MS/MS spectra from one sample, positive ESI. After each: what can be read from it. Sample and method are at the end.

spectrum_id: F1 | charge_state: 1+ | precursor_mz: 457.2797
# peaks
70.0657  333 = C4H8N+
86.0968  177 = C5H12N+
115.0866  49 = C5H11N2O+
202.1223  61 = C13H16NO+
209.1280  1000 = C11H17N2O2+
315.2070  33
316.2010  39
322.2116  185 = C17H28N3O3+
344.1960  165 = C19H26N3O3+
Result: Likely formula C25H36N4O4 ([M+H]+, ion C25H37N4O4+). Likely class: Carboxylic acids and derivatives. (p = 0.93). RT 255 s.

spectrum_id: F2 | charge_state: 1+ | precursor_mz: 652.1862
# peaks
71.0497  65 = C4H7O+
85.0287  113 = C4H5O2+
100.1122  43 = C6H14N+
126.0546  120 = C6H8NO2+
129.0545  63 = C6H9O3+
138.0548  428 = C7H8NO2+
144.0649  89 = C6H10NO3+
168.0651  367 = C8H10NO3+
186.0758  425 = C8H12NO4+
204.0862  1000 = C8H14NO5+
303.0494  151 = C15H11O7+
314.1363  37
Result: Ion formula C29H34NO16+; adduct and structure open. Likely class: Flavonoids. (p = 0.99). RT 268 s.

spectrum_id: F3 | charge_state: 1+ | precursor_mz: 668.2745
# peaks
69.0341  44 = C4H5O+
85.0287  738 = C4H5O2+
91.0391  80 = C3H7O3+
97.0286  168 = C5H5O2+
109.0284  60 = C6H5O2+
127.0388  375 = C6H7O3+
145.0492  1000 = C6H9O4+
163.0597  395 = C6H11O5+
165.0902  107 = C10H13O2+
177.0537  64 = C10H9O3+
206.1171  35
207.0649  117 = C11H11O4+
300.1584  206 = C18H22NO3+
325.1124  95 = C12H21O10+
668.2686  212 = precursor
Result: Ion formula C28H46NO17+; adduct and structure open. (p = 1.00). RT 270 s.

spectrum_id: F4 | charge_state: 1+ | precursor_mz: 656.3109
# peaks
85.0288  600 = C4H5O2+
91.0393  53 = C3H7O3+
93.0702  349 = C7H9+
97.0287  132 = C5H5O2+
107.0856  71 = C8H11+
109.0287  46 = C6H5O2+
109.1015  37
127.0390  293 = C6H7O3+
135.1166  542 = C10H15+
145.0493  1000 = C6H9O4+
153.1274  36
163.0598  404 = C6H11O5+
297.1703  31
325.1123  171 = C12H21O10+
Result: Likely formula C28H46O16 ([M+NH4]+, ion C28H50NO16+). Likely class: Prenol lipids. (p = 0.99). RT 292 s.

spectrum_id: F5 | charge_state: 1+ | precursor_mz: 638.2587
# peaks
145.0280  36
177.0543  1000 = C10H9O3+
192.1019  32
269.1166  97 = C17H17O3+
300.1586  583 = C18H22NO3+
321.0960  93 = C16H17O7+
339.1059  40
462.2123  30
638.2581  830 = precursor
Result: Likely formula C34H39NO11 ([M+H]+, ion C34H40NO11+). (p = 0.99). RT 267 s.

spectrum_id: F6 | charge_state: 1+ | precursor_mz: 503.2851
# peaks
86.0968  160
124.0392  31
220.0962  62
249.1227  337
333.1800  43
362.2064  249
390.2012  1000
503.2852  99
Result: No annotation. RT 253 s.

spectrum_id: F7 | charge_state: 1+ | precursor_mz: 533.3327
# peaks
86.0968  135 = C5H12N+
100.1123  1000 = C6H14N+
248.1279  46 = C14H18NO3+
321.1442  39
389.2060  31
434.2278  685 = C22H32N3O6+ (C6H13N lost)
502.2904  90 = C27H40N3O6+ (CH5N lost)
Result: Likely formula C28H44N4O6 ([M+H]+, ion C28H45N4O6+). (p = 0.98). RT 282 s.
Candidates for C28H44N4O6 [M+H]+, with the chance of each: CCC(C)C(NC)C(=O)NC1C(=O)NC(CC(C)C)C(=O)NC(C(=O)O)Cc2ccc(cc2)OC1C(C)C (in silico): 6% | CNC(CC(C)C)C(=O)NC1C(=O)NC(CC(C)C)C(=O)NC(C(=O)O)Cc2ccc(cc2)OC1C(C)C (in silico): 4% | other: 90%

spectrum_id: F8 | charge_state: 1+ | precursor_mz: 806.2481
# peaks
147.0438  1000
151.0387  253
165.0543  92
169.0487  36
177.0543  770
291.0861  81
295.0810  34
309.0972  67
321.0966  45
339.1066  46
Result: Unassigned. RT 286 s.

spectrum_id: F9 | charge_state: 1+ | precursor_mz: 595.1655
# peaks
71.0498  112 = C4H7O+
85.0289  242 = C4H5O2+
111.0441  35
129.0543  127 = C6H9O3+
148.1115  52
207.0648  38
287.0544  265 = C15H11O6+
303.0493  1000 = C15H11O7+
329.0657  39
Result: Quercetin-3,7-O-alpha-L-dirhamnopyranoside, C27H30O15, [M+H]+, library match (level 2). SMILES CC1OC(Oc2cc(O)c3c(=O)c(OC4OC(C)C(O)C(O)C4O)c(-c4ccc(O)c(O)c4)oc3c2)C(O)C(O)C1O Regioisomers cannot be ruled out by MS2. Belongs to Flavonoids. RT 286 s.

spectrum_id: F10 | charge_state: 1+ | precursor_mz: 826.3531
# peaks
58.0658  117
59.0735  144
60.0814  234
147.0443  64 = C9H7O2+
161.0592  65 = C10H9O2+
167.0700  211 = C9H11O3+
177.0544  145 = C10H9O3+
181.0492  108 = C9H9O4+
191.0699  1000 = C11H11O3+
193.0859  128 = C11H13O3+
205.0858  148 = C12H13O3+
207.0652  135 = C11H11O4+
209.0800  615 = C11H13O4+
217.0855  92 = C13H13O3+
219.1011  64 = C13H15O3+
224.1073  59 = C15H14NO+
247.0956  158 = C14H15O4+
249.1127  152 = C14H17O4+
265.1055  65
323.1258  60
330.1087  191 = C18H18O6+•
339.1224  109 = C20H19O5+
351.1223  108 = C21H19O5+
355.1171  66 = C20H19O6+
369.1332  141 = C21H21O6+
371.1493  164 = C21H23O6+
383.1481  713 = C22H23O6+
387.1409  90
401.1595  518 = C22H25O7+
419.1696  336 = C22H27O8+
427.1740  383 = C24H27O7+
670.4575  63
746.1128  98
749.2928  96
767.3056  77
798.3705  126
Result: Ion formula C39H56NO18+; adduct and structure open. (p = 0.94). RT 278 s.

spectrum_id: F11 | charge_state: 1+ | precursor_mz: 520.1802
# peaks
107.0493  116 = C7H7O+
109.0286  32 = C6H5O2+
123.0439  30 = C7H7O2+
127.0387  44 = C6H7O3+
143.0487  29
161.0592  41 = C10H9O2+
164.0706  42 = C9H10NO2+
177.0543  43 = C10H9O3+
187.0593  29
255.1012  417 = C16H15O3+
270.1111  24
272.1276  706 = C16H18NO3+
434.1804  127 = C22H28NO8+ (C3H2O3 lost)
476.1908  743 = C24H30NO9+ (CO2 lost)
520.1804  1000 = precursor
Result: Likely formula C25H29NO11 ([M+H]+, ion C25H30NO11+). Likely class: Isoquinolines and derivatives. (p = 0.94). RT 232 s.

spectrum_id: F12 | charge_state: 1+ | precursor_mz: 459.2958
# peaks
55.0550  32
72.0813  1000 = C4H10N+
86.0968  479 = C5H12N+
131.1178  34
134.0600  36
154.1588  102 = C10H20N+
197.1645  34
199.1801  99 = C11H23N2O+
202.1222  301 = C13H16NO+
225.1592  536 = C12H21N2O2+
233.1280  40
235.1435  56 = C13H19N2O2+
247.1435  129 = C14H19N2O2+
275.1381  98 = C15H19N2O3+
301.1904  167 = C18H25N2O2+
324.2274  101 = C17H30N3O3+
342.2169  118 = C20H28N3O2+
343.2011  35
346.2117  187 = C19H28N3O3+
360.2271  73 = C20H30N3O3+ (C5H9NO lost)
374.2065  934 = C20H28N3O4+ (C5H11N lost)
431.3004  70 = C24H39N4O3+ (CO lost)
441.2850  215 = C25H37N4O3+ (H2O lost)
442.2692  134 = C25H36N3O4+ (NH3 lost)
459.2959  231 = precursor
Result: Likely formula C25H38N4O4 ([M+H]+, ion C25H39N4O4+). (p = 0.99). RT 283 s.
Candidates for C25H38N4O4 [M+H]+, with the chance of each: CC(C)CC(N)C(=O)NC1C(=O)NC(C(C)C)C(=O)NC=Cc2ccc(cc2)OC1C(C)C (in silico): 10% | CC(C)CC1NC(=O)C(NC(=O)C(N)C(C)C)C(C(C)C)Oc2ccc(cc2)C=CNC1=O (in silico): 4% | other: 86%

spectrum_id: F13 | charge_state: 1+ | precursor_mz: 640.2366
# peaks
175.0385  100 = C10H7O3+
177.0543  157 = C10H9O3+
178.0860  43 = C10H12NO2+
207.0648  1000 = C11H11O4+
255.1008  101 = C16H15O3+
272.1273  397 = C16H18NO3+
302.1368  67
351.1064  77 = C17H19O8+
369.1176  36
640.2374  355 = precursor
Result: Likely formula C33H37NO12 ([M+H]+, ion C33H38NO12+). (p = 0.95). RT 253 s.

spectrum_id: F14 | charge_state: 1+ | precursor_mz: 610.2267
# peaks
145.0281  43 = C9H5O2+
177.0542  983 = C10H9O3+
255.1010  83 = C16H15O3+
272.1273  544 = C16H18NO3+
321.0959  105 = C16H17O7+
339.1070  51 = C16H19O8+
355.0697  37
434.1811  30
448.1307  81
610.2268  1000 = precursor
Result: Likely formula C32H35NO11 ([M+H]+, ion C32H36NO11+). (p = 0.98). RT 256 s.

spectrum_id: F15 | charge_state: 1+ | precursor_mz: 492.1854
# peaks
122.0600  59 = C7H8NO+
137.0595  200 = C8H9O2+
145.0282  30
154.0860  221 = C8H12NO2+
177.0543  1000 = C10H9O3+
321.0965  87 = C16H17O7+
339.1067  48 = C16H19O8+
Result: Likely formula C24H29NO10 ([M+H]+, ion C24H30NO10+). (p = 0.95). RT 244 s.

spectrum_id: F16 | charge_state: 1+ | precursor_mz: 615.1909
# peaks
123.0440  613 = C7H7O2+
165.0543  1000 = C9H9O3+
193.0490  112 = C10H9O4+
205.0490  104 = C11H9O4+
217.0491  194 = C12H9O4+
235.0596  167 = C12H11O5+
247.0589  132 = C13H11O5+
259.0597  263 = C14H11O5+
277.0702  133 = C14H13O6+
301.0700  234 = C16H13O6+
315.0854  135 = C17H15O6+
325.0696  90 = C18H13O6+
327.0854  87 = C18H15O6+
343.0802  142 = C18H15O7+
345.0969  228 = C18H17O7+
357.0955  171 = C19H17O7+
369.0961  405
381.0963  321
393.0942  121
399.1066  335
405.0952  114
411.1066  565
423.1067  405
429.1183  185
435.1062  361 = C24H19O8+
441.1174  128
447.1277  540 = C22H23O10+
459.1268  115
465.1170  271 = C25H21O9+
477.1209  277
483.1293  103 = C25H23O10+
495.1287  230 = C26H23O10+
501.1381  128 = C25H25O11+
507.1265  111
513.1391  286 = C26H25O11+
525.1380  148 = C27H25O11+ (H10O5 lost)
Result: Likely formula C27H34O16 ([M+H]+, ion C27H35O16+). (p = 0.99). RT 245 s.
Candidates for C27H34O16 [M+H]+, with the chance of each: O=C(CCc1ccc(O)c(O)c1)c1c(O)c(C2OC(CO)C(O)C(O)C2O)c(O)c(C2OC(CO)C(O)C(O)C2O)c1O (in silico): 13% | OCC1OC(c2c(O)c3c(c(C4OC(CO)C(O)C(O)C4O)c2O)OC(c2ccc(O)c(O)c2)C(O)C3)C(O)C(O)C1O: 10% | other: 77%

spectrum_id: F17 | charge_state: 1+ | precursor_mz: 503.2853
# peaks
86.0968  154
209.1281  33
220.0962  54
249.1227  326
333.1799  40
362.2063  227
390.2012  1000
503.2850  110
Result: Unassigned. RT 254 s.

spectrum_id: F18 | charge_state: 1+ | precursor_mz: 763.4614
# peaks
107.0856  98 = C8H11+
109.1013  370 = C8H13+
111.0444  124 = C6H7O2+
119.0856  79 = C9H11+
121.1012  212 = C9H13+
123.1168  473 = C9H15+
127.0387  90 = C6H7O3+
129.0545  1000 = C6H9O3+
133.1008  107 = C10H13+
135.1165  206 = C10H15+
137.1321  202 = C10H17+
145.0493  86 = C6H9O4+
147.0648  311 = C6H11O4+
147.1164  71 = C11H15+
149.1326  157 = C11H17+
159.1165  106 = C12H15+
161.1322  104 = C12H17+
163.0598  85 = C6H11O5+
163.1476  110 = C12H19+
175.1476  84 = C13H19+
187.1477  167 = C14H19+
189.1634  96 = C14H21+
191.1789  226 = C14H23+
201.1629  118 = C15H21+
203.1779  119
233.1524  86 = C15H21O2+
245.1523  97 = C16H21O2+
247.1687  208 = C16H23O2+
301.2162  83 = C20H29O2+
315.2318  174 = C21H31O2+
369.2776  296 = C25H37O2+
377.3200  93 = C28H41+
419.3302  134 = C30H43O+
437.3404  812 = C30H45O2+
455.3513  229 = C30H47O3+
763.4626  530 = precursor
Result: Ion formula C42H67O12+; adduct and structure open. (p = 0.97). RT 283 s.

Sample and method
Species: Ceanothus americanus
Mass spectrometer: Orbitrap Fusion
Sample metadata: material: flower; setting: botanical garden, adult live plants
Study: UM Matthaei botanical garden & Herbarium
Keywords: Plant peptides
